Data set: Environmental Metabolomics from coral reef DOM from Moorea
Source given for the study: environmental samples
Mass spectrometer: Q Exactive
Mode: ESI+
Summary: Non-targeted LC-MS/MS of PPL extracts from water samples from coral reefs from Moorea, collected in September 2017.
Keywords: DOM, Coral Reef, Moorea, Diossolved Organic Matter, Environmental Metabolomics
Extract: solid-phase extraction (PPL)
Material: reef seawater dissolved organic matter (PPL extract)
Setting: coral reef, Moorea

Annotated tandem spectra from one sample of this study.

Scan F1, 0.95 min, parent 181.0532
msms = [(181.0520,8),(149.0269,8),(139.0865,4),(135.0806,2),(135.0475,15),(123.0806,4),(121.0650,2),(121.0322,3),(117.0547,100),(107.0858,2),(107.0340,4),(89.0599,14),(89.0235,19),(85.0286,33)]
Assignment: Ion C6H13O4S+, likely [M+H]+ of C6H12O4S; structure open.
Peaks:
- 85.0286 C4H5O2+ (C2H8O2S lost)
- 89.0235 C3H5O3+ (C3H8OS lost)
- 89.0599 C4H9O2+ (C2H4O2S lost)
- 117.0547 C5H9O3+ (CH4OS lost)
- 135.0475 C5H11O2S+ (CH2O2 lost)
- 149.0269 C5H9O3S+ (CH4O lost)
- 181.0520 C6H13O4S+ precursor

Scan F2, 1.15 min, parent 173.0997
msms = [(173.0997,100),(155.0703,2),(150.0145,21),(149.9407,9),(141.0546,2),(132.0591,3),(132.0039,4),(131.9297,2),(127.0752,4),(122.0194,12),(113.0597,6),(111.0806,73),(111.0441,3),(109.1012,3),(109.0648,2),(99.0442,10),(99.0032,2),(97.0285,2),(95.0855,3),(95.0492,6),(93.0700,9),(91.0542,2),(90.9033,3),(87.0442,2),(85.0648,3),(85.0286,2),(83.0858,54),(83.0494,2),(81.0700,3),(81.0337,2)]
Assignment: Ion formula C9H17OS+; adduct and structure open.
Peaks:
- 83.0858 C6H11+ (C3H6OS lost)
- 85.0648 C5H9O+ (C4H8S lost)
- 93.0700 C7H9+ (C2H8OS lost)
- 95.0492 C6H7O+ (C3H10S lost)
- 111.0806 C7H11O+ (C2H6S lost)
- 173.0997 C9H17OS+ precursor

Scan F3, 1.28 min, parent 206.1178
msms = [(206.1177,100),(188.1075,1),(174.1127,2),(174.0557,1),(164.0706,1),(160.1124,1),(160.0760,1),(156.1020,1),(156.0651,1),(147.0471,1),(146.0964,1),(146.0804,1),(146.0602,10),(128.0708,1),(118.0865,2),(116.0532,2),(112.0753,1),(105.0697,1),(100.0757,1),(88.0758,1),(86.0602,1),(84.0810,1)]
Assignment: Ion formula C12H16NO2+; adduct and structure open.
Peaks:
- 84.0810 C5H10N+ (C7H6O2 lost)
- 86.0602 C4H8NO+ (C8H8O lost)
- 88.0758 C4H10NO+ (C8H6O lost)
- 100.0757 C5H10NO+ (C7H6O lost)
- 105.0697 C8H9+ (C4H7NO2 lost)
- 112.0753 C6H10NO+ (C6H6O lost)
- 118.0865 C5H12NO2+ (C7H4 lost)
- 128.0708 C6H10NO2+ (C6H6 lost)
- 146.0602 C9H8NO+ (C3H8O lost)
- 146.0964 C10H12N+ (C2H4O2 lost)
- 156.1020 C8H14NO2+ (C4H2 lost)
- 160.0760 C10H10NO+ (C2H6O lost)
- 160.1124 C11H14N+ (CH2O2 lost)
- 164.0706 C9H10NO2+ (C3H6 lost)
- 188.1075 C12H14NO+ (H2O lost)
- 206.1177 C12H16NO2+ precursor

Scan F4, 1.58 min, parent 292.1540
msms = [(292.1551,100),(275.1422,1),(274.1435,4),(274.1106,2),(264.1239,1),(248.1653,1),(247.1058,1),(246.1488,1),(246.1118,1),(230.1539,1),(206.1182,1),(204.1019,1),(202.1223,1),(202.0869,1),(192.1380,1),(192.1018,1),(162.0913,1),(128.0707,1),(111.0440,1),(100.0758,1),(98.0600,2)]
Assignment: Ion formula C16H22NO4+; adduct and structure open.
Peaks:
- 98.0600 C5H8NO+ (C11H14O3 lost)
- 100.0758 C5H10NO+ (C11H12O3 lost)
- 111.0440 C6H7O2+ (C10H15NO2 lost)
- 128.0707 C6H10NO2+ (C10H12O2 lost)
- 162.0913 C10H12NO+ (C6H10O3 lost)
- 192.1018 C11H14NO2+ (C5H8O2 lost)
- 192.1380 C12H18NO+ (C4H4O3 lost)
- 202.0869 C12H12NO2+ (C4H10O2 lost)
- 202.1223 C13H16NO+ (C3H6O3 lost)
- 204.1019 C12H14NO2+ (C4H8O2 lost)
- 206.1182 C12H16NO2+ (C4H6O2 lost)
- 230.1539 C15H20NO+ (CH2O3 lost)
- 246.1118 C14H16NO3+ (C2H6O lost)
- 246.1488 C15H20NO2+ (CH2O2 lost)
- 248.1653 C15H22NO2+ (CO2 lost)
- 264.1239 C14H18NO4+ (C2H4 lost)
- 274.1435 C16H20NO3+ (H2O lost)
- 292.1551 C16H22NO4+ precursor

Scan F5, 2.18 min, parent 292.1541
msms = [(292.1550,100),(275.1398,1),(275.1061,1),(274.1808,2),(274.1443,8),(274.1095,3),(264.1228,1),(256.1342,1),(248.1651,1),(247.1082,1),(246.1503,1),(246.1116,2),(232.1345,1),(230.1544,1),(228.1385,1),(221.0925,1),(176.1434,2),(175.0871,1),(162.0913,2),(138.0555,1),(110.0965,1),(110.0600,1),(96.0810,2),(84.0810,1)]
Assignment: Ion C16H22NO4+, likely [M+H]+ of C16H21NO4; structure open.
Peaks:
- 84.0810 C5H10N+
- 96.0810 C6H10N+ (C10H12O4 lost)
- 110.0600 C6H8NO+ (C10H14O3 lost)
- 110.0965 C7H12N+ (C9H10O4 lost)
- 138.0555 C7H8NO2+ (C9H14O2 lost)
- 162.0913 C10H12NO+ (C6H10O3 lost)
- 176.1434 C12H18N+ (C4H4O4 lost)
- 228.1385 C15H18NO+ (CH2O2 + H2O lost)
- 230.1544 C15H20NO+ (CH2O3 lost)
- 248.1651 C15H22NO2+ (CO2 lost)
- 256.1342 C16H18NO2+ (2 H2O lost)
- 264.1228 C14H18NO4+ (C2H4 lost)
- 274.1443 C16H20NO3+ (H2O lost)
- 292.1550 C16H22NO4+ precursor

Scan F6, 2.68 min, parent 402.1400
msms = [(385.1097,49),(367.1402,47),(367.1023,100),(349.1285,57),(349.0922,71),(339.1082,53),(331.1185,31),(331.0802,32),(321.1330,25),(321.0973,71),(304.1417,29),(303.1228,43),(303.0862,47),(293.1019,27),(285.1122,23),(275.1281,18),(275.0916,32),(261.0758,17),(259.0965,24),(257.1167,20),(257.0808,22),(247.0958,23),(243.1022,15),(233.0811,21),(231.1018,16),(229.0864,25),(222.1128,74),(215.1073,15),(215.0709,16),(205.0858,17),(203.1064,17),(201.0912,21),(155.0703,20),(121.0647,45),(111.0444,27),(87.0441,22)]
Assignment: Ion formula C17H24NO10+; adduct and structure open.
Peaks:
- 87.0441 C4H7O2+
- 111.0444 C6H7O2+
- 121.0647 C8H9O+
- 155.0703 C8H11O3+
- 201.0912 C13H13O2+
- 203.1064 C13H15O2+ (C4H9NO8 lost)
- 205.0858 C12H13O3+ (C5H11NO7 lost)
- 215.0709 C13H11O3+ (C4H13NO7 lost)
- 215.1073 C14H15O2+ (C3H9NO8 lost)
- 222.1128 C12H16NO3+ (C5H8O7 lost)
- 229.0864 C14H13O3+ (C3H11NO7 lost)
- 231.1018 C14H15O3+ (C3H9NO7 lost)
- 233.0811 C13H13O4+ (C4H11NO6 lost)
- 243.1022 C15H15O3+ (C2H9NO7 lost)
- 247.0958 C14H15O4+ (C3H9NO6 lost)
- 257.0808 C15H13O4+ (C2H11NO6 lost)
- 257.1167 C16H17O3+ (CH7NO7 lost)
- 259.0965 C15H15O4+ (C2H9NO6 lost)
- 261.0758 C14H13O5+ (C3H11NO5 lost)
- 275.0916 C15H15O5+ (C2H9NO5 lost)
- 275.1281 C16H19O4+ (CH5NO6 lost)
- 293.1019 C15H17O6+ (C2H7NO4 lost)
- 303.0862 C16H15O6+ (CH9NO4 lost)
- 321.0973 C16H17O7+ (CH7NO3 lost)
- 339.1082 C16H19O8+ (CH5NO2 lost)
- 349.0922 C17H17O8+ (2 H2O + NH3 lost)
- 367.1023 C17H19O9+ (H2O + NH3 lost)

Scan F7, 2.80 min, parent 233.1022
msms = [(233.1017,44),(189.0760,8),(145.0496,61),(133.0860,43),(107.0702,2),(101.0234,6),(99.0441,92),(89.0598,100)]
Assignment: Ion formula C10H17O6+; adduct and structure open.
Peaks:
- 89.0598 C4H9O2+ (C6H8O4 lost)
- 99.0441 C5H7O2+ (C5H10O4 lost)
- 101.0234 C4H5O3+ (C6H12O3 lost)
- 133.0860 C6H13O3+ (C4H4O3 lost)
- 145.0496 C6H9O4+ (C4H8O2 lost)
- 189.0760 C8H13O5+ (C2H4O lost)
- 233.1017 C10H17O6+ precursor

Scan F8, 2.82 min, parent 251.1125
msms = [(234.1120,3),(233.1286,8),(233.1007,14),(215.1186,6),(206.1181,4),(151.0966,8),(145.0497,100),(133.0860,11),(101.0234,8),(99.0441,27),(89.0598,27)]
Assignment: Ion C10H19O7+, likely [M+H]+ of C10H18O7; structure open.
Peaks:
- 89.0598 C4H9O2+ (C6H10O5 lost)
- 99.0441 C5H7O2+ (C5H12O5 lost)
- 101.0234 C4H5O3+ (C6H14O4 lost)
- 133.0860 C6H13O3+ (C4H6O4 lost)
- 145.0497 C6H9O4+ (C4H10O3 lost)
- 151.0966 C6H15O4+ (C4H4O3 lost)
Chance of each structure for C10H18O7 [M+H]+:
- 4-[2-[2-(2-hydroxyethoxy)ethoxy]ethoxy]-4-oxobutanoic acid, O=C(O)CCC(=O)OCCOCCOCCO (in silico) (14%)
- something else (86%)

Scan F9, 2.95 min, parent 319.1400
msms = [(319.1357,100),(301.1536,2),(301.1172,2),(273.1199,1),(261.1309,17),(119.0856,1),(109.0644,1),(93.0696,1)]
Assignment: Unknown.

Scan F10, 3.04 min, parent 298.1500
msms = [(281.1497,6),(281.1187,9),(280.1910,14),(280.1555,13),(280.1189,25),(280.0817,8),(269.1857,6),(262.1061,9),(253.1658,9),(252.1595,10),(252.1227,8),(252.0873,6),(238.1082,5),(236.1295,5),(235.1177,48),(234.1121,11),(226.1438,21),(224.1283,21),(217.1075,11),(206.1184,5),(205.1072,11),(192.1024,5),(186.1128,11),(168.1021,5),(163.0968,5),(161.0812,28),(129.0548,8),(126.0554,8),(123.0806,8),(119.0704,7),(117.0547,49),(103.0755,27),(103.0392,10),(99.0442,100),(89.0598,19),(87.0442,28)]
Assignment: Ion C11H24NO8+, likely [M+NH4]+ of C11H20O8; structure open.
Peaks:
- 87.0442 C4H7O2+
- 89.0598 C4H9O2+
- 99.0442 C5H7O2+ (C6H17NO6 lost)
- 103.0392 C4H7O3+ (C7H17NO5 lost)
- 103.0755 C5H11O2+ (C6H13NO6 lost)
- 117.0547 C5H9O3+ (C6H15NO5 lost)
- 119.0704 C5H11O3+ (C6H13NO5 lost)
- 123.0806 C8H11O+ (C3H13NO7 lost)
- 129.0548 C6H9O3+ (C5H15NO5 lost)
- 161.0812 C7H13O4+ (C4H11NO4 lost)
- 163.0968 C7H15O4+ (C4H9NO4 lost)
- 168.1021 C9H14NO2+ (C2H10O6 lost)
- 186.1128 C9H16NO3+ (C2H8O5 lost)
- 205.1072 C9H17O5+ (C2H7NO3 lost)
- 217.1075 C10H17O5+ (CH7NO3 lost)
- 235.1177 C10H19O6+ (CH5NO2 lost)

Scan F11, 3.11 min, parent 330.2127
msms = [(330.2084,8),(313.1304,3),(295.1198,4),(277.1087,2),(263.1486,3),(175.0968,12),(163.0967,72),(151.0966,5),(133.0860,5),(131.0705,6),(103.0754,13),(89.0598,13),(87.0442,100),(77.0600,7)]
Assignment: Ion C13H32NO8+, likely [M+NH4]+ of C13H28O8; structure open.
Peaks:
- 77.0600 C3H9O2+
- 87.0442 C4H7O2+
- 89.0598 C4H9O2+
- 103.0754 C5H11O2+
- 131.0705 C6H11O3+ (C7H21NO5 lost)
- 133.0860 C6H13O3+ (C7H19NO5 lost)
- 151.0966 C6H15O4+ (C7H17NO4 lost)
- 163.0967 C7H15O4+ (C6H17NO4 lost)
- 175.0968 C8H15O4+ (C5H17NO4 lost)

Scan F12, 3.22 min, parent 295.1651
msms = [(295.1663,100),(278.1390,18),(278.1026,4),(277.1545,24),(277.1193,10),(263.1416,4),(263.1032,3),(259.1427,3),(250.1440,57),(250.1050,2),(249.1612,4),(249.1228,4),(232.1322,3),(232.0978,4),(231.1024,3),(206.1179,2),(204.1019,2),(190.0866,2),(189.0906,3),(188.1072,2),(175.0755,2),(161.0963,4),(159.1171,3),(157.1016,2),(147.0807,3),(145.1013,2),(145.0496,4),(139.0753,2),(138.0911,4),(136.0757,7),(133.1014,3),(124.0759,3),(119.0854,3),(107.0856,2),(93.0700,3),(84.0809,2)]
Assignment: Ion formula C15H23N2O4+; adduct and structure open.
Peaks:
- 93.0700 C7H9+
- 107.0856 C8H11+ (C7H12N2O4 lost)
- 119.0854 C9H11+ (C6H12N2O4 lost)
- 124.0759 C7H10NO+ (C8H13NO3 lost)
- 133.1014 C10H13+ (C5H10N2O4 lost)
- 136.0757 C8H10NO+ (C7H13NO3 lost)
- 138.0911 C8H12NO+ (C7H11NO3 lost)
- 139.0753 C8H11O2+ (C7H12N2O2 lost)
- 145.0496 C6H9O4+ (C9H14N2 lost)
- 145.1013 C11H13+ (C4H10N2O4 lost)
- 147.0807 C10H11O+ (C5H12N2O3 lost)
- 157.1016 C12H13+ (C3H10N2O4 lost)
- 159.1171 C12H15+ (C3H8N2O4 lost)
- 161.0963 C11H13O+ (C4H10N2O3 lost)
- 175.0755 C11H11O2+ (C4H12N2O2 lost)
- 188.1072 C12H14NO+ (C3H9NO3 lost)
- 189.0906 C12H13O2+ (C3H10N2O2 lost)
- 190.0866 C11H12NO2+ (C4H11NO2 lost)
- 206.1179 C12H16NO2+ (C3H7NO2 lost)
- 231.1024 C14H15O3+ (CH8N2O lost)
- 232.0978 C13H14NO3+ (C2H9NO lost)
- 249.1228 C13H17N2O3+ (C2H6O lost)
- 250.1440 C14H20NO3+ (CH3NO lost)
- 277.1545 C15H21N2O3+ (H2O lost)
- 278.1390 C15H20NO4+ (NH3 lost)
- 295.1663 C15H23N2O4+ precursor

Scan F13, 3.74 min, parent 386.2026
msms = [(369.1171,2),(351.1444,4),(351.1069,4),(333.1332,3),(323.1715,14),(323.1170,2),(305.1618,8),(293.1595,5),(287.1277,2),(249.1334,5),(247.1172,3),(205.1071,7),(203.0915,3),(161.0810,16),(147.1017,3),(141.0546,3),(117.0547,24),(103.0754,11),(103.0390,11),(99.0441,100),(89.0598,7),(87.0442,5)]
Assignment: Ion C15H32NO10+, likely [M+NH4]+ of C15H28O10; structure open.
Peaks:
- 87.0442 C4H7O2+
- 89.0598 C4H9O2+
- 99.0441 C5H7O2+
- 103.0390 C4H7O3+
- 103.0754 C5H11O2+
- 117.0547 C5H9O3+
- 161.0810 C7H13O4+
- 205.1071 C9H17O5+ (C6H15NO5 lost)
- 249.1334 C11H21O6+ (C4H11NO4 lost)
- 293.1595 C13H25O7+ (C2H7NO3 lost)

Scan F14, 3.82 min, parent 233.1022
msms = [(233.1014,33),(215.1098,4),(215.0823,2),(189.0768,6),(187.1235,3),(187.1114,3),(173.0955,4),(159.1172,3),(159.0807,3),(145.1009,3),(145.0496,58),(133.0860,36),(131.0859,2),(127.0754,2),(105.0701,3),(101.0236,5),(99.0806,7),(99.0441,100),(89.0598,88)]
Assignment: Ion formula C10H17O6+; adduct and structure open.
Peaks:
- 89.0598 C4H9O2+ (C6H8O4 lost)
- 99.0441 C5H7O2+ (C5H10O4 lost)
- 99.0806 C6H11O+ (C4H6O5 lost)
- 101.0236 C4H5O3+ (C6H12O3 lost)
- 133.0860 C6H13O3+ (C4H4O3 lost)
- 145.0496 C6H9O4+ (C4H8O2 lost)
- 189.0768 C8H13O5+ (C2H4O lost)
- 233.1014 C10H17O6+ precursor

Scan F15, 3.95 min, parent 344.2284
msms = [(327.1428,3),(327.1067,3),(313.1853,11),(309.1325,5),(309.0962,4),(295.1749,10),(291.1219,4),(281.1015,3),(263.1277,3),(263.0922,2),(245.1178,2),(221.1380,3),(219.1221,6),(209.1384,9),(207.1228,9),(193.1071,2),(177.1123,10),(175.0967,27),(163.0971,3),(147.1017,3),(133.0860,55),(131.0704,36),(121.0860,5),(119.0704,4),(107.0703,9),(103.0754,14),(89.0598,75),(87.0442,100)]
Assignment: Ion C14H34NO8+, likely [M+NH4]+ of C14H30O8; structure open.
Peaks:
- 87.0442 C4H7O2+
- 89.0598 C4H9O2+
- 103.0754 C5H11O2+
- 107.0703 C4H11O3+
- 119.0704 C5H11O3+
- 121.0860 C5H13O3+
- 131.0704 C6H11O3+
- 133.0860 C6H13O3+
- 175.0967 C8H15O4+ (C6H19NO4 lost)
- 177.1123 C8H17O4+ (C6H17NO4 lost)
- 209.1384 C9H21O5+ (C5H13NO3 lost)
- 295.1749 C13H27O7+ (CH7NO lost)
- 313.1853 C13H29O8+ (CH5N lost)
Chance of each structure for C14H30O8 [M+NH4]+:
- heptaethylene glycol, OCCOCCOCCOCCOCCOCCOCCO (18%)
- COC(COCCOCCOCCOCCOCCO)OC (in silico) (10%)
- something else (72%)

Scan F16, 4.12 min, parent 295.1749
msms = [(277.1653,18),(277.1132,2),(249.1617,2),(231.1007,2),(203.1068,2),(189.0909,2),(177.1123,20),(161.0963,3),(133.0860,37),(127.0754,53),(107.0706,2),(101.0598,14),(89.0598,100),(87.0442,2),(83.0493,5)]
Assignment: Ion C13H27O7+, likely [M+H]+ of C13H26O7; structure open.
Peaks:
- 83.0493 C5H7O+
- 89.0598 C4H9O2+
- 101.0598 C5H9O2+ (C8H18O5 lost)
- 127.0754 C7H11O2+ (C6H16O5 lost)
- 133.0860 C6H13O3+ (C7H14O4 lost)
- 177.1123 C8H17O4+ (C5H10O3 lost)
- 277.1653 C13H25O6+ (H2O lost)

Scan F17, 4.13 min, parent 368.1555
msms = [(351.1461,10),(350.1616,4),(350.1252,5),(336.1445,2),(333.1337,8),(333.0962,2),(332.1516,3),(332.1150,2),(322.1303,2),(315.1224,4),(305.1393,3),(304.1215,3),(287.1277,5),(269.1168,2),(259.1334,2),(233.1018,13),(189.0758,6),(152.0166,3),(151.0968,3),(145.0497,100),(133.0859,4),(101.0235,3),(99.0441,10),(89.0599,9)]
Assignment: Ion C14H26NO10+, likely [M+NH4]+ of C14H22O10; structure open.
Peaks:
- 89.0599 C4H9O2+
- 99.0441 C5H7O2+
- 133.0859 C6H13O3+
- 145.0497 C6H9O4+
- 189.0758 C8H13O5+ (C6H13NO5 lost)
- 233.1018 C10H17O6+ (C4H9NO4 lost)
Chance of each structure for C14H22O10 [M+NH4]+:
- O=C(O)CCC(=O)OCCOCCOCCOC(=O)CCC(=O)O (50%)
- something else (50%)

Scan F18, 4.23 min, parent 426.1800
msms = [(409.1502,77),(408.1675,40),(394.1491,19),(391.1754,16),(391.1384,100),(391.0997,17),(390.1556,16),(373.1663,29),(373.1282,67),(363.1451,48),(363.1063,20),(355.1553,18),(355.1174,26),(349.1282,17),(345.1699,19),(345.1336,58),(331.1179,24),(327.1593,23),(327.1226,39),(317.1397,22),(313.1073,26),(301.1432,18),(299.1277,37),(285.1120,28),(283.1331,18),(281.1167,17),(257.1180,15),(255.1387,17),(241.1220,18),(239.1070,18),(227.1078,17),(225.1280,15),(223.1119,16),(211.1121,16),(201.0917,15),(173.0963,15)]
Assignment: No confident match or formula.
